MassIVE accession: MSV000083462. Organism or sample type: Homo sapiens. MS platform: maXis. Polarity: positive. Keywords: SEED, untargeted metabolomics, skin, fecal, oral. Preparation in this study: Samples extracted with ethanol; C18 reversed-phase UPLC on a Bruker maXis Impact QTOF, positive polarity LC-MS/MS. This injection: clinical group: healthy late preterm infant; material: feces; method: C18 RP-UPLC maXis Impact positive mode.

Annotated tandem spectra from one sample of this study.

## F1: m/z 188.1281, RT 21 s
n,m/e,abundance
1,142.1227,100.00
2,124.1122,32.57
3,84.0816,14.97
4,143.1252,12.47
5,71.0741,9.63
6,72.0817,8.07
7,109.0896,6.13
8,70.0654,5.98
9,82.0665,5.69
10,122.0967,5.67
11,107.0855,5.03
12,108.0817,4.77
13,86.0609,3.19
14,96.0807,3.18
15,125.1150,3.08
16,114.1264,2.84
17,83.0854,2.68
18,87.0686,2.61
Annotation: Likely formula C9H17NO3 ([M+H]+, ion C9H18NO3+). Likely class: Carboxylic acids and derivatives. (p = 0.95).
Structure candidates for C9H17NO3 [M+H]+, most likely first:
CC(=O)C(C)NC(C(=O)O)C(C)C (in silico), p=0.15
CCC(=O)CNC(C(=O)O)C(C)C (in silico), p=0.05
something else, p=0.80
Assigned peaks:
142.1227 C8H16NO+ (loss of CH2O2)
124.1122 C8H14N+ (loss of CH2O2 + H2O)
122.0967 C8H12N+ (loss of CH6O3)
108.0817 C7H10N+ (loss of C2H8O3)
107.0855 C8H11+ (loss of CH7NO3)
84.0816 C5H10N+ (loss of C4H8O3)
82.0665 C5H8N+ (loss of C4H10O3)
72.0817 C4H10N+ (loss of C5H8O3)
70.0654 C4H8N+ (loss of C5H10O3)

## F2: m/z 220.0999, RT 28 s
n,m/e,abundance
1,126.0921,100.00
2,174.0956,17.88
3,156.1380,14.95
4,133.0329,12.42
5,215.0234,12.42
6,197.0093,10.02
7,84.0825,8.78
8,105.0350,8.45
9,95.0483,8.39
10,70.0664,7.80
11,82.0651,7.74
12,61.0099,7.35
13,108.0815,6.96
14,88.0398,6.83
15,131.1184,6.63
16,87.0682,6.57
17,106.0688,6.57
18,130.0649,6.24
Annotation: Likely formula C9H17NO3S ([M+H]+, ion C9H18NO3S+). Likely class: Carboxylic acids and derivatives. (p = 0.98).
Assigned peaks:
174.0956 C8H16NOS+ (loss of CH2O2)
156.1380 C9H18NO+ (loss of O2S)
133.0329 C5H9O2S+ (loss of C4H9NO)
130.0649 C9H8N+ (loss of H10O3S)
126.0921 C7H12NO+ (loss of C2H6O2S)
108.0815 C7H10N+ (loss of C2H8O3S)
106.0688 C4H12NS+ (loss of C5H6O3)
95.0483 C6H7O+ (loss of C3H11NO2S)
88.0398 C3H6NO2+ (loss of C6H12OS)
82.0651 C5H8N+ (loss of C4H10O3S)
70.0664 C4H8N+ (loss of C5H10O3S)
61.0099 C2H5S+ (loss of C7H13NO3)

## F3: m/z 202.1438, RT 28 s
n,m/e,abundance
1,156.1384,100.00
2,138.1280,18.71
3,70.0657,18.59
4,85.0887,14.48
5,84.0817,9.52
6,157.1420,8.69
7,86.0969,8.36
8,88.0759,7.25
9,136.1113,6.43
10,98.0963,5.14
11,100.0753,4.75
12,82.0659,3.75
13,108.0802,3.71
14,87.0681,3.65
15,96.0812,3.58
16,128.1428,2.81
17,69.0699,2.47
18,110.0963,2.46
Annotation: Level 3: related to the [M+H]+ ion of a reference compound, CC(C)CC(NCCCCCC(=O)O)C(=O)O, with -C2H4O (-44.0262 Da). 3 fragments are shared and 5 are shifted. So [M+H]+ of C10H19NO3. The scaffold is a hypothesis.
Assigned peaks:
156.1384 C9H18NO+ (loss of CH2O2)
138.1280 C9H16N+ (loss of CH2O2 + H2O)
98.0963 C6H12N+ (loss of C4H8O3)
96.0812 C6H10N+ (loss of C4H10O3)
88.0759 C4H10NO+ (loss of C6H10O2)
86.0969 C5H12N+ (loss of C5H8O3)
82.0659 C5H8N+ (loss of C5H12O3)
70.0657 C4H8N+ (loss of C6H12O3)
69.0699 C5H9+ (loss of C5H11NO3)

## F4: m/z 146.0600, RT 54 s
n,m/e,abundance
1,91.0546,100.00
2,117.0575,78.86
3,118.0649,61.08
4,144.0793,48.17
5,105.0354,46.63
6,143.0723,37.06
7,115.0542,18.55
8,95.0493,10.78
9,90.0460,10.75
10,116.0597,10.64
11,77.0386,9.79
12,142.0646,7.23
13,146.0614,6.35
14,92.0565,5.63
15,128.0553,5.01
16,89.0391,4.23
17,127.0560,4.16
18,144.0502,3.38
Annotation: Ion formula C9H8NO+; adduct and structure open. Likely class: Indoles and derivatives. May be an in-source fragment. (p = 1.00).
Assigned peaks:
146.0614 precursor
118.0649 C8H8N+ (loss of CO)
91.0546 C7H7+ (loss of C2HNO)
89.0391 C7H5+ (loss of C2H3NO)
77.0386 C6H5+ (loss of C3H3NO)

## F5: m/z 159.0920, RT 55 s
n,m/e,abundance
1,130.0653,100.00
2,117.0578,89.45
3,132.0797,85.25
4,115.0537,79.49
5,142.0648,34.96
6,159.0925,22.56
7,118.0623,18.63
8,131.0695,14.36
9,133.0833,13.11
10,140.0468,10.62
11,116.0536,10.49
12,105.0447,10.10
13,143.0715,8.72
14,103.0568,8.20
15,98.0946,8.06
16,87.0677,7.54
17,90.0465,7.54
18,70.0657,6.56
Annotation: Likely formula C10H10N2 ([M+H]+, ion C10H11N2+). (p = 0.94).
Structure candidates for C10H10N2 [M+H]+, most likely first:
1,2,3,4-tetrahydropyrrolo[2,3-b]indole, c1ccc2c3c([nH]c2c1)NCC3, p=0.39
3-(aziridin-2-yl)-1H-indole, c1ccc2c(C3CN3)c[nH]c2c1, p=0.10
2-(1H-indol-3-yl)ethanimine, N=CCc1c[nH]c2ccccc12, p=0.06
something else, p=0.45
Assigned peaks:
159.0925 precursor
142.0648 C10H8N+ (loss of NH3)
132.0797 C9H10N+ (loss of HCN)
130.0653 C9H8N+ (loss of CH3N)
115.0537 C9H7+ (loss of CH4N2)
105.0447 C6H5N2+ (loss of C4H6)
70.0657 C4H8N+ (loss of C6H3N)

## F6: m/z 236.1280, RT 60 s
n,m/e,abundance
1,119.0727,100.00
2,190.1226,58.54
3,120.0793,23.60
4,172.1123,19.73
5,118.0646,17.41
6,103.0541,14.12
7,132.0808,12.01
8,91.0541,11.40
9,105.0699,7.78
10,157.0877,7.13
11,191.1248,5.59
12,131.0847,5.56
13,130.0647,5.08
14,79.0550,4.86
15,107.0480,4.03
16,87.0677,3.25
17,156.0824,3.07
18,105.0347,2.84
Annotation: Likely formula C13H17NO3 ([M+H]+, ion C13H18NO3+). (p = 0.94).
Structure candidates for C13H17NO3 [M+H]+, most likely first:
CC(=O)C(C)NC(Cc1ccccc1)C(=O)O (in silico), p=0.19
something else, p=0.81
Assigned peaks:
190.1226 C12H16NO+ (loss of CH2O2)
172.1123 C12H14N+ (loss of CH2O2 + H2O)
132.0808 C9H10N+ (loss of C4H8O3)
131.0847 C10H11+ (loss of C3H7NO3)
130.0647 C9H8N+ (loss of C4H10O3)
120.0793 C8H10N+ (loss of C5H8O3)
118.0646 C8H8N+ (loss of C5H10O3)
107.0480 C7H7O+ (loss of C6H11NO2)
105.0699 C8H9+ (loss of C5H9NO3)
103.0541 C8H7+ (loss of C5H11NO3)
91.0541 C7H7+ (loss of C6H11NO3)
79.0550 C6H7+ (loss of C7H11NO3)

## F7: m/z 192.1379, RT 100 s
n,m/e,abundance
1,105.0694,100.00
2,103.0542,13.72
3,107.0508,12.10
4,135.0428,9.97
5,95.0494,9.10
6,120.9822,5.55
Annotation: Ion formula C12H18NO+; adduct and structure open. (p = 1.00).
Assigned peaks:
105.0694 C8H9+ (loss of C4H9NO)
103.0542 C8H7+ (loss of C4H11NO)
95.0494 C6H7O+ (loss of C6H11N)

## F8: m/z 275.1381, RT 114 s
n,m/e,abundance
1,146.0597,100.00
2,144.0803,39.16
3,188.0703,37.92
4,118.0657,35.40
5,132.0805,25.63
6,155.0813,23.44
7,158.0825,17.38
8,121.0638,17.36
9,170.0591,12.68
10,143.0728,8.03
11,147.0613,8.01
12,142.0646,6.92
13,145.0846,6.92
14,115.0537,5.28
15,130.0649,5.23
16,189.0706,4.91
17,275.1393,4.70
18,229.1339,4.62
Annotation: Likely formula C15H18N2O3 ([M+H]+, ion C15H19N2O3+). Likely class: Carboxylic acids and derivatives. (p = 0.94).
Structure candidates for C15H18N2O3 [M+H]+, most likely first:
C4:0 N-Acyl Tryptophan, CCCC(=O)NC(Cc1c[nH]c2ccccc12)C(=O)O (in silico), p=0.07
3-(1H-indol-3-yl)-2-(2-methylpropanamido)propanoic acid, CC(C)C(=O)NC(Cc1c[nH]c2ccccc12)C(=O)O, p=0.05
something else, p=0.88
Assigned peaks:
275.1393 precursor
229.1339 C14H17N2O+ (loss of CH2O2)
188.0703 C11H10NO2+ (loss of C4H9NO)
170.0591 C11H8NO+ (loss of C4H11NO2)
155.0813 C7H11N2O2+ (loss of C8H8O)
146.0597 C9H8NO+ (loss of C6H11NO2)
144.0803 C10H10N+ (loss of C5H9NO3)
142.0646 C10H8N+ (loss of C5H11NO3)
132.0805 C9H10N+ (loss of C6H9NO3)
130.0649 C9H8N+ (loss of C6H11NO3)
121.0638 C8H9O+ (loss of C7H10N2O2)
118.0657 C8H8N+ (loss of C7H11NO3)
115.0537 C9H7+ (loss of C6H12N2O3)

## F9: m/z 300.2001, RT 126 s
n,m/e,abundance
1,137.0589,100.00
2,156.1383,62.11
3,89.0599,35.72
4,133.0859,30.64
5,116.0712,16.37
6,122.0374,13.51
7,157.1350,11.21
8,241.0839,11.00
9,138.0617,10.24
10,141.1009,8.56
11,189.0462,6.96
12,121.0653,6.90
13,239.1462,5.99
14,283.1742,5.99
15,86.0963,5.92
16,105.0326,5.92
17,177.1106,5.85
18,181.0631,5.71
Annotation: Ion formula C12H30NO7+; adduct and structure open. Likely class: Organooxygen compounds. (p = 0.99).
Assigned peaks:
283.1742 C12H27O7+ (loss of NH3)
239.1462 C10H23O6+ (loss of C2H7NO)
156.1383 C9H18NO+ (loss of C3H12O6)
137.0589 C8H9O2+ (loss of C4H21NO5)
133.0859 C6H13O3+ (loss of C6H17NO4)
121.0653 C8H9O+ (loss of C4H21NO6)
105.0326 C7H5O+ (loss of C5H25NO6)
89.0599 C4H9O2+

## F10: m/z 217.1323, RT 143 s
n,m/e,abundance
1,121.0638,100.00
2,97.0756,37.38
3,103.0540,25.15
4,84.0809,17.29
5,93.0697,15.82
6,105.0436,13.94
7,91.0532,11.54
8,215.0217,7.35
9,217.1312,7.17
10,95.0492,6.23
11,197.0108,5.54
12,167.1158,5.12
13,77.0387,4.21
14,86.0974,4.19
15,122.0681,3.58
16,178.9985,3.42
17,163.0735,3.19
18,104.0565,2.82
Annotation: Ion formula C13H17N2O+; adduct and structure open. (p = 0.99).
Assigned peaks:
217.1312 precursor
167.1158 C9H15N2O+ (loss of C4H2)
121.0638 C8H9O+ (loss of C5H8N2)
105.0436 C6H5N2+ (loss of C7H12O)
103.0540 C8H7+ (loss of C5H10N2O)
97.0756 C5H9N2+ (loss of C8H8O)
95.0492 C6H7O+ (loss of C7H10N2)
93.0697 C7H9+ (loss of C6H8N2O)
91.0532 C7H7+ (loss of C6H10N2O)
86.0974 C5H12N+ (loss of C8H5NO)
84.0809 C5H10N+ (loss of C8H7NO)
77.0387 C6H5+ (loss of C7H12N2O)

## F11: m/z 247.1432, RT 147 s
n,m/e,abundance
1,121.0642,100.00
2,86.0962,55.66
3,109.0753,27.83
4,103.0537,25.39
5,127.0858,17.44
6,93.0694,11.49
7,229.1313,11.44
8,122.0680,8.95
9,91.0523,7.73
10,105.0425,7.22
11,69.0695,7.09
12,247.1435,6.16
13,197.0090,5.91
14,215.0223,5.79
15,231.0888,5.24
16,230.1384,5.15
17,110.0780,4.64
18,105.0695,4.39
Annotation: Ion formula C14H19N2O2+; adduct and structure open. (p = 0.98).
Assigned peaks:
247.1435 precursor
229.1313 C14H17N2O+ (loss of H2O)
127.0858 C6H11N2O+ (loss of C8H8O)
121.0642 C8H9O+ (loss of C6H10N2O)
109.0753 C6H9N2+ (loss of C8H10O2)
105.0695 C8H9+ (loss of C6H10N2O2)
103.0537 C8H7+ (loss of C6H12N2O2)
93.0694 C7H9+ (loss of C7H10N2O2)
91.0523 C7H7+ (loss of C7H12N2O2)
86.0962 C5H12N+ (loss of C9H7NO2)
69.0695 C5H9+ (loss of C9H10N2O2)

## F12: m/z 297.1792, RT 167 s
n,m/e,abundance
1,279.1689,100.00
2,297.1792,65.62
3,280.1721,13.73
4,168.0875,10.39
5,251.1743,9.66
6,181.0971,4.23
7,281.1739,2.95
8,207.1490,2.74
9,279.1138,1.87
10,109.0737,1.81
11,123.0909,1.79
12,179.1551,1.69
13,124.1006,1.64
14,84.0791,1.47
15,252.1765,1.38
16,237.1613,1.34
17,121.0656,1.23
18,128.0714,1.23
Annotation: Tentative composition C15H25N2O4+. (p = 0.76).
Assigned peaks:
297.1792 precursor
279.1689 C15H23N2O3+ (loss of H2O)
251.1743 C14H23N2O2+ (loss of CH2O2)
181.0971 C9H13N2O2+ (loss of C6H12O2)

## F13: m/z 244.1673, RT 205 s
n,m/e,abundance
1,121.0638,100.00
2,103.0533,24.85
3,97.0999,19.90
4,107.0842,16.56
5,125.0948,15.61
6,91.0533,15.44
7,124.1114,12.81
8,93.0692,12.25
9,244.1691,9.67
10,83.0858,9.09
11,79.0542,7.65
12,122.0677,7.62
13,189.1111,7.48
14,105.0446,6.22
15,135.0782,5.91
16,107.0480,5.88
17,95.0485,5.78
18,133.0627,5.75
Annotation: Ion formula C16H22NO+; adduct and structure open. (p = 0.99).
Assigned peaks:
244.1691 precursor
135.0782 C9H11O+ (loss of C7H11N)
133.0627 C9H9O+ (loss of C7H13N)
125.0948 C8H13O+ (loss of C8H9N)
124.1114 C8H14N+ (loss of C8H8O)
121.0638 C8H9O+ (loss of C8H13N)
107.0842 C8H11+ (loss of C8H11NO)
107.0480 C7H7O+ (loss of C9H15N)
103.0533 C8H7+ (loss of C8H15NO)
97.0999 C7H13+ (loss of C9H9NO)
95.0485 C6H7O+ (loss of C10H15N)
93.0692 C7H9+ (loss of C9H13NO)
91.0533 C7H7+ (loss of C9H15NO)
83.0858 C6H11+ (loss of C10H11NO)
79.0542 C6H7+ (loss of C10H15NO)

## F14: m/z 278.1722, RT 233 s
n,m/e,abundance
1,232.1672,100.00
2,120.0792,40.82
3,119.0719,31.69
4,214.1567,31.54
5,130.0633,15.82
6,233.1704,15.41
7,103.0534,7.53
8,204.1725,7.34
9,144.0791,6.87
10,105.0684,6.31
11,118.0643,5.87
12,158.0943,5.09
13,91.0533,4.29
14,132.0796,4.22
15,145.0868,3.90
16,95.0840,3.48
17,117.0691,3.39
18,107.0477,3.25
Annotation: Likely formula C16H23NO3 ([M+H]+, ion C16H24NO3+). Likely class: Carboxylic acids and derivatives. (p = 0.97).
Structure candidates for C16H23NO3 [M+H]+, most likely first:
CCCCCC(=O)CNC(Cc1ccccc1)C(=O)O (in silico), p=0.18
something else, p=0.82
Assigned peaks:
232.1672 C15H22NO+ (loss of CH2O2)
214.1567 C15H20N+ (loss of CH2O2 + H2O)
204.1725 C14H22N+ (loss of C2H2O3)
158.0943 C11H12N+ (loss of C5H12O3)
144.0791 C10H10N+ (loss of C6H14O3)
132.0796 C9H10N+ (loss of C7H14O3)
130.0633 C9H8N+ (loss of C7H16O3)
120.0792 C8H10N+ (loss of C8H14O3)
118.0643 C8H8N+ (loss of C8H16O3)
105.0684 C8H9+ (loss of C8H15NO3)
103.0534 C8H7+ (loss of C8H17NO3)
91.0533 C7H7+ (loss of C9H17NO3)

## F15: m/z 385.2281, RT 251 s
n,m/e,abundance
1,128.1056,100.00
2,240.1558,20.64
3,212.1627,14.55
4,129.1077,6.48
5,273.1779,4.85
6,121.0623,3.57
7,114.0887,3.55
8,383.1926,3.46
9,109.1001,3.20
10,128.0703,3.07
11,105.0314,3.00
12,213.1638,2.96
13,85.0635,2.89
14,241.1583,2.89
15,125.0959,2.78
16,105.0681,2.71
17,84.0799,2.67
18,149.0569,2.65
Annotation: No confident match or formula.

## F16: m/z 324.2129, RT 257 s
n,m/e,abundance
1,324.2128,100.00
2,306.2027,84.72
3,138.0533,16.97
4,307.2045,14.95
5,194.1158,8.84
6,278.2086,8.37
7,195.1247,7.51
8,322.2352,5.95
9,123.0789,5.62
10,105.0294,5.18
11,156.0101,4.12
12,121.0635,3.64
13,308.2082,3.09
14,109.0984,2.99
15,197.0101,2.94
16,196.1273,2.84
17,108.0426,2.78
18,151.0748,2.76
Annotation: Likely formula C18H29NO4 ([M+H]+, ion C18H30NO4+). (p = 0.95).
Assigned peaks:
324.2128 precursor
306.2027 C18H28NO3+ (loss of H2O)
278.2086 C17H28NO2+ (loss of CH2O2)
194.1158 C11H16NO2+ (loss of C7H14O2)
138.0533 C7H8NO2+ (loss of C11H22O2)
123.0789 C8H11O+
121.0635 C8H9O+

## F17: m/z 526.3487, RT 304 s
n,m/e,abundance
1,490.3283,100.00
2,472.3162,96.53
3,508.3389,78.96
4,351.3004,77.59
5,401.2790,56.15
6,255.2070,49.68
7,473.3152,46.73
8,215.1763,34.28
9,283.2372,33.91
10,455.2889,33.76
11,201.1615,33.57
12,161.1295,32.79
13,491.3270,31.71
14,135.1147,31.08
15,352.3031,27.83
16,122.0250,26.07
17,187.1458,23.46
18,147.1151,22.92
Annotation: Likely formula C29H51NO5S ([M+H]+, ion C29H52NO5S+). (p = 0.97).
Assigned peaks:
508.3389 C29H50NO4S+ (loss of H2O)
490.3283 C29H48NO3S+ (loss of 2 H2O)
351.3004 C26H39+ (loss of C3H13NO5S)
255.2070 C19H27+
215.1763 C16H23+
201.1615 C15H21+
187.1458 C14H19+
147.1151 C11H15+
135.1147 C10H15+

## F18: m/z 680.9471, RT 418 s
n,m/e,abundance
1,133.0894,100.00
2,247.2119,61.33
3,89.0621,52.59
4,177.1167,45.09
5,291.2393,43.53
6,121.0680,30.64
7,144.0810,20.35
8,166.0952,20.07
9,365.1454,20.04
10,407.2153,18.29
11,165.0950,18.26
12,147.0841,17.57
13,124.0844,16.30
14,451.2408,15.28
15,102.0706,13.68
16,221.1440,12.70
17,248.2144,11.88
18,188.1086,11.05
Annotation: No annotation.

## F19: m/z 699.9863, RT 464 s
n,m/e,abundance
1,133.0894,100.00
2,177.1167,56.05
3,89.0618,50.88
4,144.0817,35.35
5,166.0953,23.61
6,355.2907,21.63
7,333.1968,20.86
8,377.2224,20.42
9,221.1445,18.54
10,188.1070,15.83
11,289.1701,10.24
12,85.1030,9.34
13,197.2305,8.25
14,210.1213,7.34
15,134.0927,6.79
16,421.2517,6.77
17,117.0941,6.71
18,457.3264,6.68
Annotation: Ion C18H21BrF2N3O19+; neutral C18H20BrF2N3O19, RDBE 9; structure open.
Assigned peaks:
210.1213 C10H16N3O2+
166.0953 C8H12N3O+
